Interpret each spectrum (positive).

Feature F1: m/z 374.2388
87.044: 595 "C4H7O2+", 89.060: 1000 "C4H9O2+", 103.075: 73 "C5H11O2+", 107.070: 61 "C4H11O3+"
131.070: 254 "C6H11O3+", 133.086: 708 "C6H13O3+", 175.096: 145 "C8H15O4+ (loss of C7H21NO5)", 177.112: 188 "C8H17O4+ (loss of C7H19NO5)"
207.123: 66, 283.175: 461 "C12H27O7+ (loss of C3H9NO2)", 295.175: 84 "C13H27O7+ (loss of C2H9NO2)", 313.186: 83 "C13H29O8+ (loss of C2H7NO)"
Interpretation: Likely formula C15H32O9 ([M+NH4]+, ion C15H36NO9+). Class: Organooxygen compounds. RT 208 s.
Possible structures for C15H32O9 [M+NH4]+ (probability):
  OCCOCCOCCOCCOCCOCCOCC(O)CO 16%
  not listed 84%

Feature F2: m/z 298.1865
87.044: 1000 "C4H7O2+", 89.060: 106 "C4H9O2+", 131.070: 181 "C6H11O3+ (loss of C6H17NO4)", 133.086: 42 "C6H13O3+ (loss of C6H15NO4)"
195.123: 45 "C8H19O5+ (loss of C4H9NO2)", 219.123: 233 "C10H19O5+ (loss of C2H9NO2)", 237.133: 90 "C10H21O6+ (loss of C2H7NO)"
Interpretation: Likely formula C12H24O7 ([M+NH4]+, ion C12H28NO7+). RT 210 s.
Possible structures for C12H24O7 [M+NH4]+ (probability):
  O=CCOCCOCCOCCOCCOCCO 20%
  COC(=O)CCOCCOCCOCCOCCO 3%
  OCCOCCOCCOCCOCC1OCCO1 (in silico) 3%
  not listed 74%

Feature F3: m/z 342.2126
87.044: 1000 "C4H7O2+", 89.060: 217 "C4H9O2+", 131.070: 84 "C6H11O3+", 133.086: 152 "C6H13O3+"
175.096: 293 "C8H15O4+ (loss of C6H17NO4)", 177.112: 40 "C8H17O4+ (loss of C6H15NO4)", 239.149: 134 "C10H23O6+ (loss of C4H9NO2)", 263.149: 121 "C12H23O6+ (loss of C2H9NO2)"
297.191: 114 "C13H29O7+ (loss of CH3NO)", 342.213: 88 "C14H32NO8+ precursor"
Interpretation: Likely formula C14H28O8 ([M+NH4]+, ion C14H32NO8+). RT 208 s.
Possible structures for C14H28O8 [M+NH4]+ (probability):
  formylmethyl hexaethylene glycol, O=CCOCCOCCOCCOCCOCCOCCO 20%
  O=C(O)CCCOCCOCCOCCOCCOCCO (in silico) 4%
  1,4,7,10,13,16-hexaoxacycloicosane-18,19-diol, OC1COCCOCCOCCOCCOCCOCC1O 4%
  not listed 72%

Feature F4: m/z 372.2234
87.044: 351 "C4H7O2+", 89.060: 1000 "C4H9O2+", 103.039: 945 "C4H7O3+", 103.075: 72 "C5H11O2+"
117.055: 100 "C5H9O3+", 131.071: 114 "C6H11O3+", 133.086: 796 "C6H13O3+", 134.112: 57
147.065: 101 "C6H11O4+", 151.097: 108 "C6H15O4+", 163.096: 85 "C7H15O4+", 175.096: 62 "C8H15O4+ (loss of C7H19NO5)"
177.113: 225 "C8H17O4+ (loss of C7H17NO5)", 196.965: 65, 215.978: 66, 327.206: 119
355.194: 138, 365.211: 69
Interpretation: Likely formula C15H30O9 ([M+NH4]+, ion C15H34NO9+). RT 237 s.
Possible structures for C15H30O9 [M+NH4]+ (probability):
  O=C(O)CCOCCOCCOCCOCCOCCOCCO 14%
  COC(=O)COCCOCCOCCOCCOCCOCCO 8%
  O=COCCOCCOCCOCCOCCOCCOCCO (in silico) 5%
  not listed 73%

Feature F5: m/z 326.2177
87.044: 1000 "C4H7O2+", 89.060: 99 "C4H9O2+", 281.160: 206 "C12H25O7+ (loss of C2H7N)", 326.219: 151 "C14H32NO7+ precursor"
Interpretation: Likely formula C14H28O7 ([M+NH4]+, ion C14H32NO7+). RT 225 s.
Possible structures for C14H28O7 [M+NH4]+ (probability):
  CCOCCOCCOCCOCCOCCOC(C)=O 25%
  not listed 75%

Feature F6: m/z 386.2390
87.044: 1000 "C4H7O2+", 89.060: 151 "C4H9O2+", 131.070: 238 "C6H11O3+", 133.086: 76 "C6H13O3+"
175.097: 229 "C8H15O4+", 219.123: 165, 237.134: 47 "C10H21O6+ (loss of C6H15NO3)", 283.176: 72 "C12H27O7+ (loss of C4H9NO2)"
386.239: 58 "C16H36NO9+ precursor"
Interpretation: Likely formula C16H32O9 ([M+NH4]+, ion C16H36NO9+). RT 232 s.
Possible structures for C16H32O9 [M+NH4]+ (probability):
  CC(=O)OCCOCCOCCOCCOCCOCCOCCO (in silico) 7%
  COC(=O)CCOCCOCCOCCOCCOCCOCCO 3%
  not listed 90%

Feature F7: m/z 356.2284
83.049: 310 "C5H7O+", 87.044: 428 "C4H7O2+", 89.060: 276 "C4H9O2+", 101.060: 1000 "C5H9O2+"
109.065: 65 "C7H9O+", 133.086: 220 "C6H13O3+", 175.096: 44 "C8H15O4+ (loss of C7H19NO4)", 177.112: 43 "C8H17O4+ (loss of C7H17NO4)"
239.149: 196 "C10H23O6+ (loss of C5H11NO2)", 303.181: 100 "C15H27O6+ (loss of 2 H2O + NH3)", 311.169: 40
Interpretation: Likely formula C15H30O8 ([M+NH4]+, ion C15H34NO8+). RT 212 s.

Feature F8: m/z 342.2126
87.044: 106 "C4H7O2+", 89.060: 549 "C4H9O2+", 133.086: 476 "C6H13O3+", 151.097: 44 "C6H15O4+ (loss of C8H17NO4)"
177.112: 78 "C8H17O4+ (loss of C6H15NO4)", 239.149: 1000 "C10H23O6+ (loss of C4H9NO2)"
Interpretation: Likely formula C14H28O8 ([M+NH4]+, ion C14H32NO8+). RT 225 s.
Possible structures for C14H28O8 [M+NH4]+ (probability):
  COC(=O)CCOCCOCCOCCOCCOCCO 5%
  CC(C)(OCCOCCOCCOCCOCCO)C(=O)O (in silico) 4%
  formylmethyl hexaethylene glycol, O=CCOCCOCCOCCOCCOCCOCCO 3%
  not listed 88%

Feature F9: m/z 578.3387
81.034: 92 "C5H5O+", 83.049: 125 "C5H7O+", 87.044: 300 "C4H7O2+", 89.060: 1000 "C4H9O2+"
95.049: 167 "C6H7O+", 99.044: 235 "C5H7O2+", 111.044: 487 "C6H7O2+", 113.060: 170 "C6H9O2+"
133.086: 804 "C6H13O3+", 137.060: 141 "C8H9O2+", 155.070: 659 "C8H11O3+", 177.112: 219 "C8H17O4+"
199.096: 296 "C10H15O4+", 239.148: 105 "C10H23O6+", 243.122: 175 "C12H19O5+", 283.175: 87 "C12H27O7+"
287.148: 86 "C14H23O6+", 561.312: 376 "C24H49O14+ (loss of NH3)"
Interpretation: Likely formula C24H48O14 ([M+NH4]+, ion C24H52NO14+). Class: Organooxygen compounds. RT 223 s.

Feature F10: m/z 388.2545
87.044: 111 "C4H7O2+", 89.060: 1000 "C4H9O2+", 133.086: 692 "C6H13O3+", 177.112: 229 "C8H17O4+"
283.175: 41 "C12H27O7+ (loss of C4H11NO2)", 371.228: 358 "C16H35O9+ (loss of NH3)"
Interpretation: Octaethylene glycol, OCCOCCOCCOCCOCCOCCOCCOCCO; C16H34O9, [M+NH4]+. No standard was run. Class: Organooxygen compounds. RT 222 s.
Possible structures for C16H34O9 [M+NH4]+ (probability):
  Octaethylene glycol, OCCOCCOCCOCCOCCOCCOCCOCCO 91%
  not listed 9%

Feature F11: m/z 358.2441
87.044: 99 "C4H7O2+", 89.060: 1000 "C4H9O2+", 133.086: 621 "C6H13O3+", 147.102: 43 "C7H15O3+"
177.112: 219 "C8H17O4+ (loss of C7H19NO4)", 195.123: 40 "C8H19O5+ (loss of C7H17NO3)", 239.149: 58 "C10H23O6+ (loss of C5H13NO2)", 283.175: 288 "C12H27O7+ (loss of C3H9NO)"
341.218: 250 "C15H33O8+ (loss of NH3)"
Interpretation: Likely formula C15H32O8 ([M+NH4]+, ion C15H36NO8+). RT 227 s.
Possible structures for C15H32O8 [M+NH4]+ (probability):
  COCCOCCOCCOCCOCCOCCOCCO 30%
  OCCCOCCOCCOCCOCCOCCOCCO 19%
  CC(O)COCCOCCOCCOCCOCCOCCO 17%
  CC(CO)OCCOCCOCCOCCOCCOCCO (in silico) 3%
  not listed 31%

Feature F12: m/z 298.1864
87.044: 796 "C4H7O2+", 89.060: 1000 "C4H9O2+", 103.076: 189 "C5H11O2+ (loss of C7H17NO5)", 121.086: 79 "C5H13O3+ (loss of C7H15NO4)"
131.070: 680 "C6H11O3+ (loss of C6H17NO4)", 133.086: 421 "C6H13O3+ (loss of C6H15NO4)", 159.065: 116 "C7H11O4+ (loss of C5H17NO3)", 165.112: 142 "C7H17O4+ (loss of C5H11NO3)"
175.096: 386, 177.112: 268 "C8H17O4+ (loss of C4H11NO3)", 207.123: 103 "C9H19O5+ (loss of C3H9NO2)", 211.075: 78
216.124: 480 "C10H18NO4+ (loss of C2H10O3)", 232.929: 87, 239.150: 80, 251.148: 306 "C11H23O6+ (loss of CH5NO)"
269.160: 448 "C11H25O7+ (loss of CH3N)", 298.188: 290 "C12H28NO7+ precursor"
Interpretation: Ion formula C12H28NO7+; adduct and structure open. RT 236 s.

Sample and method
Instrument: Q Exactive
Study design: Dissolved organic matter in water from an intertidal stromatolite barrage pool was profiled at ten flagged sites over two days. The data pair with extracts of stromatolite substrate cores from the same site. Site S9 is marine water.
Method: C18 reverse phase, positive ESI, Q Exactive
Run type: blank
Title: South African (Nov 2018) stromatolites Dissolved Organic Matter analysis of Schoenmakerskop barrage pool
